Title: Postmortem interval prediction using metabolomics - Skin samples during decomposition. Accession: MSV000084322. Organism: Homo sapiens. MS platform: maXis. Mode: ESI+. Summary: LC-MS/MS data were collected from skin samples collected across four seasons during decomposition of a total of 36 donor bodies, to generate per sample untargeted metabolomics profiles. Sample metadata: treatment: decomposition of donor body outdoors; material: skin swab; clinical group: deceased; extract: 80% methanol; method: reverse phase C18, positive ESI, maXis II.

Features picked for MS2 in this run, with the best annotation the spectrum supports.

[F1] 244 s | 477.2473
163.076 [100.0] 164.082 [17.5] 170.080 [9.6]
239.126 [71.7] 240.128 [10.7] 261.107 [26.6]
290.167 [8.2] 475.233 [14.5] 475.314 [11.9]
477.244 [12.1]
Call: C26H37O8+; most likely C13H18O4 as [2M+H]+. No structure assigned. Class: Benzene and substituted derivatives. This ion alone may not settle the call.
Peak assignments: 477.244 C26H37O8+ precursor | 239.126 C13H19O4+ | 163.076 C10H11O2+

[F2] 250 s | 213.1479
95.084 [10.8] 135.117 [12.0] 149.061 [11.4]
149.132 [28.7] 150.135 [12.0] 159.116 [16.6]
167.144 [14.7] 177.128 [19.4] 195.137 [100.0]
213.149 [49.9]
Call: The ion is C12H21O3+.
Peak assignments: 213.149 C12H21O3+ precursor | 195.137 C12H19O2+ | 177.128 C12H17O+ | 167.144 C11H19O+ | 159.116 C12H15+ | 149.132 C11H17+ | 135.117 C10H15+ | 95.084 C7H11+

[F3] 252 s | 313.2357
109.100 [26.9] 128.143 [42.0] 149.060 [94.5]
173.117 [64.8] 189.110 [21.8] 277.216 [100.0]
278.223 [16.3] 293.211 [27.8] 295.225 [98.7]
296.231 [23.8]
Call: The ion is C18H33O4+.
Peak assignments: 295.225 C18H31O3+ | 277.216 C18H29O2+ | 173.117 C9H17O3+ | 149.060 C9H9O2+ | 109.100 C8H13+

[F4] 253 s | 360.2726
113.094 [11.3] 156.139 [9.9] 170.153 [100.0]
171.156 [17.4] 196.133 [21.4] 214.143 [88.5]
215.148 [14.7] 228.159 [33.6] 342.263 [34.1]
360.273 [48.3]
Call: C19H38NO5+; most likely C19H37NO5 as [M+H]+. No structure assigned.
Peak assignments: 360.273 C19H38NO5+ precursor | 342.263 C19H36NO4+ | 228.159 C12H22NO3+ | 214.143 C11H20NO3+ | 196.133 C11H18NO2+ | 170.153 C10H20NO+ | 156.139 C9H18NO+ | 113.094 C7H13O+

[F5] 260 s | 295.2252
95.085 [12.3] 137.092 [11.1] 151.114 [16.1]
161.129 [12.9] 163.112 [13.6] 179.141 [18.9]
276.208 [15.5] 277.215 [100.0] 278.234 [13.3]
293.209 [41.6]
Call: The ion is C18H31O3+.
Peak assignments: 277.215 C18H29O2+ | 179.141 C12H19O+ | 163.112 C11H15O+ | 95.085 C7H11+

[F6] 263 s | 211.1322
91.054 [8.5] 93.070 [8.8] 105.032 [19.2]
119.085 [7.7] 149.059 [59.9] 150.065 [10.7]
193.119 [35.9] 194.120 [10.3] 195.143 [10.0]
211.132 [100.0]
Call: The ion is C12H19O3+.
Peak assignments: 211.132 C12H19O3+ precursor | 149.059 C9H9O2+ | 119.085 C9H11+ | 105.032 C7H5O+ | 93.070 C7H9+ | 91.054 C7H7+

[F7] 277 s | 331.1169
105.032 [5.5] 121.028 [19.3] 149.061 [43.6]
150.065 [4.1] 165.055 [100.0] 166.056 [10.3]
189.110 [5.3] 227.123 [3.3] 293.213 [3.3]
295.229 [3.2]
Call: C18H19O6+; most likely C18H18O6 as [M+H]+. No structure assigned.
Structure candidates for C18H18O6 [M+H]+, most likely first: O=C(OCCOCCOC(=O)c1ccc(O)cc1)c1ccccc1 (in silico) 15% | O=C(OCCOCCOC(=O)c1ccccc1O)c1ccccc1 (in silico) 3% | something else 82%
Peak assignments: 165.055 C9H9O3+ | 149.061 C9H9O2+ | 121.028 C7H5O2+ | 105.032 C7H5O+

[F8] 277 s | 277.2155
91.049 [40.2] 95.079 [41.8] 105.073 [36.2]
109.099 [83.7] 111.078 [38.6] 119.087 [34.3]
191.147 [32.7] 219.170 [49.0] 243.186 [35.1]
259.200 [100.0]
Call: No annotation.

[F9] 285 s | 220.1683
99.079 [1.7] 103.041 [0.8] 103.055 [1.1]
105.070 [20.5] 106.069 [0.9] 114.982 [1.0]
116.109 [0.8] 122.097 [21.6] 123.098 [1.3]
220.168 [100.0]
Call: C14H22NO+; most likely C14H21NO as [M+H]+. No structure assigned. Class: Fatty Acyls.
Structure candidates for C14H21NO [M+H]+, most likely first: 3-methyl-N-(2-phenylethyl)pentanamide, CCC(C)CC(=O)NCCc1ccccc1 13% | Phenylethylamide 219.2, CCCCCC(=O)NCCc1ccccc1 9% | something else 78%
Peak assignments: 220.168 C14H22NO+ precursor | 122.097 C8H12N+ | 105.070 C8H9+ | 103.055 C8H7+ | 99.079 C6H11O+

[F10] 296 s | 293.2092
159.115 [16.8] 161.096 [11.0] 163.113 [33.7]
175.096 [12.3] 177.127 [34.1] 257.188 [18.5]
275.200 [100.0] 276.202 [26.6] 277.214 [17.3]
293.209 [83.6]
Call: The ion is C18H29O3+.
Peak assignments: 293.209 C18H29O3+ precursor | 275.200 C18H27O2+ | 257.188 C18H25O+ | 177.127 C12H17O+ | 163.113 C11H15O+ | 161.096 C11H13O+

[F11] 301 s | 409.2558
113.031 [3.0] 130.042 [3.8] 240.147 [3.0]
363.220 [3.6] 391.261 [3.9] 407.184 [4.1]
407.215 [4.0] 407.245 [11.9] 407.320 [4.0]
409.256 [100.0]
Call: Not annotated.

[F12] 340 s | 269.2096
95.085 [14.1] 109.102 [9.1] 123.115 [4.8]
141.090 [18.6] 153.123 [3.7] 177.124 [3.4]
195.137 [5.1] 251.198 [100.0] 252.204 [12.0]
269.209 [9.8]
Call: C16H29O3+; most likely C16H28O3 as [M+H]+. No structure assigned.
Structure candidates for C16H28O3 [M+H]+, most likely first: NP45, CC1(C)CCCC2(C)C1CCC(C)(O)C2CC(=O)O 20% | something else 80%
Peak assignments: 269.209 C16H29O3+ precursor | 251.198 C16H27O2+ | 195.137 C12H19O2+ | 141.090 C8H13O2+ | 109.102 C8H13+ | 95.085 C7H11+

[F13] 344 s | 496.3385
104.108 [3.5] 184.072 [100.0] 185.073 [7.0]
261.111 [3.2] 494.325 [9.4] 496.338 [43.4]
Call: Lipid: LPC 16:0 (C24H50NO7P, [M+H]+). Branching and the place of the chain on the backbone are not determined.
Peak assignments: 496.338 C24H51NO7P+ precursor | 184.072 C5H15NO4P+

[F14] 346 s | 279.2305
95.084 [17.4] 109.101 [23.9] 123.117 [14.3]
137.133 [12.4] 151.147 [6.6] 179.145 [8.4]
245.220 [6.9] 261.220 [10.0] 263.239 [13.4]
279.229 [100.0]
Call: The ion is C18H31O2+.
Peak assignments: 279.229 C18H31O2+ precursor | 261.220 C18H29O+ | 151.147 C11H19+ | 137.133 C10H17+ | 123.117 C9H15+ | 109.101 C8H13+ | 95.084 C7H11+

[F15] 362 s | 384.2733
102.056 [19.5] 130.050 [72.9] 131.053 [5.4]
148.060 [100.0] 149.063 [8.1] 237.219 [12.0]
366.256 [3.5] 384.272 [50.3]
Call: FA 16:1 amide of glutamic acid, C21H37NO5, [M+H]+ (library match). The chain is known only by its carbons and double bonds. (N-acyl amide).
Peak assignments: 384.272 C21H38NO5+ precursor | 237.219 C16H29O+ | 148.060 C5H10NO4+ | 130.050 C5H8NO3+ | 102.056 C4H8NO2+

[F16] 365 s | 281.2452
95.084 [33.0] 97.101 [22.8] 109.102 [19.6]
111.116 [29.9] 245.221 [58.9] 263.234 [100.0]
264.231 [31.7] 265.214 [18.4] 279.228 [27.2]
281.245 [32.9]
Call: The ion is C18H33O2+.
Peak assignments: 281.245 C18H33O2+ precursor | 265.214 C17H29O2+ | 263.234 C18H31O+ | 111.116 C8H15+ | 109.102 C8H13+ | 97.101 C7H13+ | 95.084 C7H11+

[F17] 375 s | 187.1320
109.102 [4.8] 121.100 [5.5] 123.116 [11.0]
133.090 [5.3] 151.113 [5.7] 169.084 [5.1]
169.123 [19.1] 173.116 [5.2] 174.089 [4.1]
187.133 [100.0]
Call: The ion is C10H19O3+.
Structure candidates for C10H18O3 [M+H]+, most likely first: 5-hydroxy-4-methyl-6-(2-methylpropyl)oxan-2-one, CC(C)CC1OC(=O)CC(C)C1O 9% | 3-butyl-6-hydroxyoxepan-2-one, CCCCC1CCC(O)COC1=O 5% | something else 86%
Peak assignments: 187.133 C10H19O3+ precursor | 173.116 C9H17O3+ | 169.123 C10H17O2+ | 151.113 C10H15O+ | 123.116 C9H15+ | 121.100 C9H13+ | 109.102 C8H13+

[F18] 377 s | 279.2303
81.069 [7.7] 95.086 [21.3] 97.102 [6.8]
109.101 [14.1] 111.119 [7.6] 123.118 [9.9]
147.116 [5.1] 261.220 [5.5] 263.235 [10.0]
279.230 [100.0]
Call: The ion is C18H31O2+.
Peak assignments: 279.230 C18H31O2+ precursor | 261.220 C18H29O+ | 147.116 C11H15+ | 123.118 C9H15+ | 109.101 C8H13+ | 97.102 C7H13+ | 95.086 C7H11+ | 81.069 C6H9+

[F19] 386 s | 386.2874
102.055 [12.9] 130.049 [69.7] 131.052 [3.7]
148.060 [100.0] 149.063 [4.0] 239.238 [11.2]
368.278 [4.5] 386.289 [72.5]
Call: Level 2: C21H39NO5 | [M+H]+ | CCCCCCCCCCCCCCCC(=O)NC(CCC(=O)O)C(=O)O Chain isomers are possible.
Peak assignments: 239.238 C16H31O+ | 148.060 C5H10NO4+ | 130.049 C5H8NO3+ | 102.055 C4H8NO2+

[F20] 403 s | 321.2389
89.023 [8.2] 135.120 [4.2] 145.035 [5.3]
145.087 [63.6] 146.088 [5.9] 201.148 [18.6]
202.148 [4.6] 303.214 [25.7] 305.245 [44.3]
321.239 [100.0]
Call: The ion is C18H34NaO3+. This ion alone may not settle the call.
Peak assignments: 321.239 C18H34NaO3+ precursor | 201.148 C11H21O3+ | 145.087 C7H13O3+ | 89.023 C3H5O3+

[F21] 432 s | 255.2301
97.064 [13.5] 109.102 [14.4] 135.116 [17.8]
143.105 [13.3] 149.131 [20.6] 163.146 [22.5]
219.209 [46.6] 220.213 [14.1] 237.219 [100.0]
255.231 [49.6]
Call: The ion is C16H31O2+.
Peak assignments: 255.231 C16H31O2+ precursor | 237.219 C16H29O+ | 219.209 C16H27+ | 143.105 C8H15O2+ | 135.116 C10H15+ | 109.102 C8H13+ | 97.064 C6H9O+

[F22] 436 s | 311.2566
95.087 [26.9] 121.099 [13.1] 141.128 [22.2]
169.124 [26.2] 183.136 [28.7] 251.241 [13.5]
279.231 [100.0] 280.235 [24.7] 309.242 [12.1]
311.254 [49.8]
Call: The ion is C19H35O3+.
Peak assignments: 279.231 C18H31O2+ | 183.136 C11H19O2+ | 169.124 C10H17O2+ | 141.128 C9H17O+ | 95.087 C7H11+

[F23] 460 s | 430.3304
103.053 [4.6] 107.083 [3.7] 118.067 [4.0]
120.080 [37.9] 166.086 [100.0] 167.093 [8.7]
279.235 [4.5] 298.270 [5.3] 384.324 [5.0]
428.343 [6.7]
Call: C27H44NO3+; most likely C27H43NO3 as [M+H]+. No structure assigned.
Peak assignments: 384.324 C26H42NO+ | 166.086 C9H12NO2+ | 120.080 C8H10N+ | 103.053 C8H7+

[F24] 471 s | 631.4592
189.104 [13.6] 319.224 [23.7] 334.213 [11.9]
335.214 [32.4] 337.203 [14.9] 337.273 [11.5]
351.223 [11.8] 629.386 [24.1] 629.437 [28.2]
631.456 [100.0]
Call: Not annotated.

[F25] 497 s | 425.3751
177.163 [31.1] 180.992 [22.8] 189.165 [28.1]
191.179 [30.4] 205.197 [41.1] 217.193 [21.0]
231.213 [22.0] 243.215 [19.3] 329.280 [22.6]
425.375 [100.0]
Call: The ion is C30H49O+.
Structure candidates for C30H52O3 [M+H-2H2O]+, most likely first: Protopanaxadiol, CC(C)=CCCC(C)(O)C1CCC2(C)C1C(O)CC1C3(C)CCC(O)C(C)(C)C3CCC12C 24% | something else 76%
Peak assignments: 425.375 C30H49O+ precursor | 231.213 C17H27+ | 217.193 C16H25+ | 205.197 C15H25+ | 191.179 C14H23+ | 189.165 C14H21+ | 177.163 C13H21+

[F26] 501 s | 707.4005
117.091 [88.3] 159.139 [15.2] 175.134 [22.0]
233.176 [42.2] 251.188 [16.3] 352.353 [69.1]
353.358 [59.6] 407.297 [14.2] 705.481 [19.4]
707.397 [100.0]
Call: No annotation.

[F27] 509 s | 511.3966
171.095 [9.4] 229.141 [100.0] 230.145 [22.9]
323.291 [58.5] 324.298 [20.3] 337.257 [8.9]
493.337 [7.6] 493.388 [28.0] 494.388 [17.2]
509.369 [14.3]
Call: C30H55O6+; most likely C30H54O6 as [M+H]+. No structure assigned.
Structure candidates for C30H54O6 [M+H]+, most likely first: CCCCCCCCC=CCCCCCCCC(=O)OCC(C)OC(=O)CCCCCCCC(=O)O (in silico) 5% | CCCCCCCCC=CCCCCCCCC(=O)OCCCOC(=O)CCCCCCCC(=O)O (in silico) 5% | CCCCCCCCC=CCCCCCCCC(=O)OC(C)COC(=O)CCCCCCCC(=O)O (in silico) 4% | something else 86%
Peak assignments: 493.388 C30H53O5+ | 337.257 C17H37O6+ | 323.291 C21H39O2+ | 229.141 C12H21O4+

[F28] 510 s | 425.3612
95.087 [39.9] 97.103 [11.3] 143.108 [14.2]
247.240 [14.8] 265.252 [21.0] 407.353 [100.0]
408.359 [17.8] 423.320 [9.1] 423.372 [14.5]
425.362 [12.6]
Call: Tentative composition C26H49O4+.
Peak assignments: 425.362 C26H49O4+ precursor | 407.353 C26H47O3+ | 265.252 C18H33O+ | 247.240 C18H31+ | 143.108 C8H15O2+ | 95.087 C7H11+

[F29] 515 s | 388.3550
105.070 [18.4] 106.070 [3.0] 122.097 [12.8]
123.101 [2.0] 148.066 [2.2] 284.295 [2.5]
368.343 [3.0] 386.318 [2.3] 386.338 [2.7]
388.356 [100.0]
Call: C26H46NO+; most likely C26H45NO as [M+H]+. No structure assigned.
Structure candidates for C26H45NO [M+H]+, most likely first: N-(2-phenylethyl)octadecanamide, CCCCCCCCCCCCCCCCCC(=O)NCCc1ccccc1 (in silico) 11% | something else 89%
Peak assignments: 388.356 C26H46NO+ precursor | 284.295 C18H38NO+ | 122.097 C8H12N+ | 105.070 C8H9+

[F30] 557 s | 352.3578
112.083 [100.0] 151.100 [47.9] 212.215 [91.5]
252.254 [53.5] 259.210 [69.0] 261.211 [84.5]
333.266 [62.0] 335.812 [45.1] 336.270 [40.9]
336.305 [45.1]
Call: No annotation.

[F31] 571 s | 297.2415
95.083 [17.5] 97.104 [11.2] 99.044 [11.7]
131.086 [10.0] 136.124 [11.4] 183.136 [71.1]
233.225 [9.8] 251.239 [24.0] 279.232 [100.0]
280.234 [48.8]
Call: The ion is C18H33O3+.
Peak assignments: 279.232 C18H31O2+ | 251.239 C17H31O+ | 233.225 C17H29+ | 183.136 C11H19O2+ | 131.086 C10H11+ | 99.044 C5H7O2+
